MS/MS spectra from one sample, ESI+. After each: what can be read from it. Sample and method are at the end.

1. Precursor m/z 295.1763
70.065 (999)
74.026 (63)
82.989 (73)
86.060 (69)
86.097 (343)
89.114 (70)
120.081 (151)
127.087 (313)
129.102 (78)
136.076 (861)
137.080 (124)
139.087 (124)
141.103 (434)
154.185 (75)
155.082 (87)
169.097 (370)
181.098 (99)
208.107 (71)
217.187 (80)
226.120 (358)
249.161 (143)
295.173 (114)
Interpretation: Composition C14H23N4O3+; not identified further. Another ion of the same compound would help confirm this. Estimated probability 0.92. Retention 0.6 min.
Peak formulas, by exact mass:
m/z 70.065 C4H8N+
m/z 86.060 C4H8NO+
m/z 86.097 C5H12N+
m/z 120.081 C8H10N+ loss of C6H13N3O3
m/z 127.087 C6H11N2O+ loss of C8H12N2O2
m/z 129.102 C6H13N2O+ loss of C8H10N2O2
m/z 136.076 C8H10NO+ loss of C6H13N3O2
m/z 139.087 C7H11N2O+ loss of C7H12N2O2
m/z 141.103 C7H13N2O+ loss of C7H10N2O2
m/z 155.082 C7H11N2O2+ loss of C7H12N2O
m/z 169.097 C8H13N2O2+ loss of C6H10N2O
m/z 181.098 C9H13N2O2+ loss of C5H10N2O
m/z 226.120 C10H16N3O3+ loss of C4H7N

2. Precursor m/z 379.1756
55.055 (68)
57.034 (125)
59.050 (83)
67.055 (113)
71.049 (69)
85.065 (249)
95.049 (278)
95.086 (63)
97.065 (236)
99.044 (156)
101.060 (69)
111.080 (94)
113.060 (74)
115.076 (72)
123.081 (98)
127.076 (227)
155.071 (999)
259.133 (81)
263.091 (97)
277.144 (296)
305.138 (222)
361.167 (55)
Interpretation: C20H27O7+; most likely C20H26O7 as [M+H]+. No structure assigned. Estimated probability 0.88. Retention 5.0 min.
Peak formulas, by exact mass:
m/z 55.055 C4H7+
m/z 57.034 C3H5O+
m/z 59.050 C3H7O+
m/z 67.055 C5H7+
m/z 71.049 C4H7O+
m/z 85.065 C5H9O+
m/z 95.049 C6H7O+
m/z 95.086 C7H11+
m/z 97.065 C6H9O+
m/z 99.044 C5H7O2+
m/z 101.060 C5H9O2+
m/z 111.080 C7H11O+
m/z 113.060 C6H9O2+
m/z 115.076 C6H11O2+
m/z 127.076 C7H11O2+
m/z 155.071 C8H11O3+
m/z 259.133 C16H19O3+ loss of C4H8O4
m/z 263.091 C14H15O5+ loss of C6H12O2
m/z 277.144 C16H21O4+ loss of C4H6O3
m/z 305.138 C17H21O5+ loss of C3H6O2

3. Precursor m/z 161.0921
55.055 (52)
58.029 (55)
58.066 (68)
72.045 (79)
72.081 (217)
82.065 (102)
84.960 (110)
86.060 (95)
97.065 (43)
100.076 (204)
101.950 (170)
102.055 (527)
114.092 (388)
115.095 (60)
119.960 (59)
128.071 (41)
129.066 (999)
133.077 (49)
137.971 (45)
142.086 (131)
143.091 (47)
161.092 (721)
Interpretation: C6H13N2O3+; most likely C6H12N2O3 as [M+H]+. No structure assigned. Estimated probability 0.73. Retention 0.7 min.
Peak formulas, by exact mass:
m/z 55.055 C4H7+ loss of C2H6N2O3
m/z 58.029 C2H4NO+ loss of C4H9NO2
m/z 58.066 C3H8N+ loss of C3H5NO3
m/z 72.045 C3H6NO+ loss of C3H7NO2
m/z 72.081 C4H10N+ loss of C2H3NO3
m/z 82.065 C5H8N+ loss of CH5NO3
m/z 86.060 C4H8NO+ loss of C2H5NO2
m/z 100.076 C5H10NO+ loss of CH3NO2
m/z 102.055 C4H8NO2+ loss of C2H5NO
m/z 129.066 C5H9N2O2+ loss of CH4O
m/z 161.092 precursor

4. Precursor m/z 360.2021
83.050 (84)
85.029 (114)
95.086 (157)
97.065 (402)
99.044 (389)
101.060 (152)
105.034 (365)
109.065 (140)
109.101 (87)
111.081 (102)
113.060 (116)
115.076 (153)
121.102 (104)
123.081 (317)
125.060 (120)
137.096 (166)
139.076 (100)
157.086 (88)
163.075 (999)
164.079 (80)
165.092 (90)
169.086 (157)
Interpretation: Formula only (level 4): ion C17H30NO7+; adduct uncertain. Retention 3.5 min.
Peak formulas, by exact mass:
m/z 83.050 C5H7O+
m/z 85.029 C4H5O2+
m/z 95.086 C7H11+
m/z 97.065 C6H9O+
m/z 99.044 C5H7O2+
m/z 101.060 C5H9O2+
m/z 105.034 C7H5O+
m/z 109.065 C7H9O+
m/z 109.101 C8H13+
m/z 111.081 C7H11O+
m/z 113.060 C6H9O2+
m/z 115.076 C6H11O2+
m/z 121.102 C9H13+
m/z 125.060 C7H9O2+
m/z 137.096 C9H13O+
m/z 139.076 C8H11O2+
m/z 157.086 C8H13O3+
m/z 163.075 C10H11O2+ loss of C7H19NO5
m/z 165.092 C10H13O2+ loss of C7H17NO5
m/z 169.086 C9H13O3+ loss of C8H17NO4

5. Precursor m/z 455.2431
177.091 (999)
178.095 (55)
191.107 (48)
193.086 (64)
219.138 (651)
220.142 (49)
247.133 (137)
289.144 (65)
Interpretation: Ion formula probably C27H35O6+. Estimated probability 0.62. Retention 6.7 min.
Peak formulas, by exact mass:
m/z 177.091 C11H13O2+
m/z 191.107 C12H15O2+
m/z 193.086 C11H13O3+
m/z 219.138 C14H19O2+
m/z 247.133 C15H19O3+
m/z 289.144 C17H21O4+ loss of C10H14O2

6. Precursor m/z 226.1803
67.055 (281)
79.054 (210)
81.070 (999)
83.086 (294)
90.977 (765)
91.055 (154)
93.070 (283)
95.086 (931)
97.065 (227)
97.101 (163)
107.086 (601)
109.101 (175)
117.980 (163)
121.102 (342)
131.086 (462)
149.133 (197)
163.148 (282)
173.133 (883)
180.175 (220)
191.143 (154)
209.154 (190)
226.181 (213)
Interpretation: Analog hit: Brassylic acid | O=C(O)CCCCCCCCCCCC(=O)O | [M+H-H2O]+ | delta -0.9840 | +HN -O. Ion formula C13H24NO2+. Treat the relationship as a lead only. Retention 7.4 min.
Peak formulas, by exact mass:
m/z 79.054 C6H7+ loss of C7H17NO2
m/z 81.070 C6H9+ loss of C7H15NO2
m/z 83.086 C6H11+ loss of C7H13NO2
m/z 91.055 C7H7+ loss of C6H17NO2
m/z 93.070 C7H9+ loss of C6H15NO2
m/z 95.086 C7H11+ loss of C6H13NO2
m/z 97.065 C6H9O+ loss of C7H15NO
m/z 97.101 C7H13+ loss of C6H11NO2
m/z 107.086 C8H11+ loss of C5H13NO2
m/z 109.101 C8H13+ loss of C5H11NO2
m/z 121.102 C9H13+ loss of C4H11NO2
m/z 131.086 C10H11+ loss of C3H13NO2
m/z 149.133 C11H17+ loss of C2H7NO2
m/z 163.148 C12H19+ loss of CH5NO2
m/z 173.133 C13H17+ loss of 2 H2O + NH3
m/z 180.175 C12H22N+ loss of CH2O2
m/z 191.143 C13H19O+ loss of H2O + NH3
m/z 209.154 C13H21O2+ loss of NH3
m/z 226.181 precursor

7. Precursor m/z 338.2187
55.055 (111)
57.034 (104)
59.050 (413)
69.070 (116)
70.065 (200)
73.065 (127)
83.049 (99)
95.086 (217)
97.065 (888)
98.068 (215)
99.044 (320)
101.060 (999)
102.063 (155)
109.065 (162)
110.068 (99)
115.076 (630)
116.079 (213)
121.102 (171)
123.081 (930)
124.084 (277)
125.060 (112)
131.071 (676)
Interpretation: Composition C15H32NO7+; not identified further. Estimated probability 0.96. Retention 2.9 min.
Peak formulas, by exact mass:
m/z 55.055 C4H7+
m/z 57.034 C3H5O+
m/z 59.050 C3H7O+
m/z 69.070 C5H9+
m/z 73.065 C4H9O+
m/z 83.049 C5H7O+
m/z 95.086 C7H11+
m/z 97.065 C6H9O+
m/z 99.044 C5H7O2+
m/z 101.060 C5H9O2+
m/z 109.065 C7H9O+
m/z 115.076 C6H11O2+
m/z 121.102 C9H13+
m/z 125.060 C7H9O2+
m/z 131.071 C6H11O3+

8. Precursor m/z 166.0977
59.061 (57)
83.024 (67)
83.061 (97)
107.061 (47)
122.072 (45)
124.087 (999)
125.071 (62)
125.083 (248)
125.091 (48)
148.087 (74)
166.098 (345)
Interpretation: Composition C8H12N3O+; not identified further. Estimated probability 0.99. Retention 7.8 min.
Peak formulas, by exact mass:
m/z 59.061 C2H7N2+ loss of C6H5NO
m/z 83.024 C3H3N2O+ loss of C5H9N
m/z 83.061 C4H7N2+ loss of C4H5NO
m/z 107.061 C6H7N2+ loss of C2H5NO
m/z 122.072 C6H8N3+ loss of C2H4O
m/z 124.087 C6H10N3+ loss of C2H2O
m/z 125.071 C6H9N2O+ loss of C2H3N
m/z 148.087 C8H10N3+ loss of H2O
m/z 166.098 precursor

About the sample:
Sample origin: Homo sapiens
MS platform: Q Exactive
Preparation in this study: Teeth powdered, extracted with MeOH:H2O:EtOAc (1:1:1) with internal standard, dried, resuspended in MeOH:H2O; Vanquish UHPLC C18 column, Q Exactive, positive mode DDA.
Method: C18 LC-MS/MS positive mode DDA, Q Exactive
Treatment: peroxymonosulfate bleaching
Material: tooth crown (enamel and dentin)
Dataset: phase 3 300 human teeth samples
